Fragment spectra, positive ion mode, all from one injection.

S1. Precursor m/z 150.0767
strong (>30%): 53.0132 [C2HN2+ (C4H7N3 lost)] 65.0127 [C3HN2+ (C3H7N3 lost)] 65.9624 66.0209 77.0375
medium (5-30%): 51.0101 51.0210 52.0199 53.0400 54.0195 55.0276 [C2H3N2+ (C4H5N3 lost)] 56.9679 67.0303 [C3H3N2+ (C3H5N3 lost)] 69.0414 72.9353 76.0280 78.0341 109.0494 [C4H5N4+ (C2H3N lost)]
Which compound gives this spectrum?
Likely formula C6H7N5 ([M+H]+, ion C6H8N5+). Retention time: 28 s.
Possible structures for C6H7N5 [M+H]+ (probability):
  3-methyl-4H-purin-6-imine, CN1C=NC(=N)C2=NC=NC21: 5%
  2-methyl-9H-purin-6-amine, Cc1nc(N)c2nc[nH]c2n1: 5%
  something else: 90%

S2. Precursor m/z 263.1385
strong (>30%): 51.0224 [C4H3+] 65.0386 [C5H5+ (C9H14N2O3 lost)] 77.0381 [C6H5+ (C8H14N2O3 lost)] 78.0453 91.0537 [C7H7+ (C7H12N2O3 lost)] 107.0485 [C7H7O+ (C7H12N2O2 lost)]
medium (5-30%): 55.0559 56.0505 [C3H6N+] 57.0208 67.0538 [C5H7+ (C9H12N2O3 lost)] 68.0277 72.0795 [C4H10N+ (C10H9NO3 lost)] 96.0342 113.0340 [C4H5N2O2+ (C10H14O lost)] 115.0480 118.0679 134.0619 152.0614
Best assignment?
Likely formula C14H18N2O3 ([M+H]+, ion C14H19N2O3+). Retention time: 61 s.

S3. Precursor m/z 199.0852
strong (>30%): 51.0222 [C4H3+ (C8H8N2O lost)] 75.0222 77.0375 [C6H5+ (C6H6N2O lost)] 126.0483
medium (5-30%): 52.0326 76.0305 78.0406 87.0218 88.0287 89.0378 [C7H5+ (C5H6N2O lost)] 101.0384 [C8H5+ (C4H6N2O lost)] 102.0405 103.0533 [C8H7+ (C4H4N2O lost)] 115.0532 [C9H7+ (C3H4N2O lost)] 125.0354 127.0511 142.0632 [C10H8N+ (C2H3NO lost)] 153.0557
Annotation?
Likely formula C12H10N2O ([M+H]+, ion C12H11N2O+). Retention time: 62 s.

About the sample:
Organism: Antarctic bacteria
MS platform: Agilent QTOF
Data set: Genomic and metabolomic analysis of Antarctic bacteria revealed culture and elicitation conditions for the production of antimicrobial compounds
Keywords: Metabolome, Antarctic, Bacteria
MassIVE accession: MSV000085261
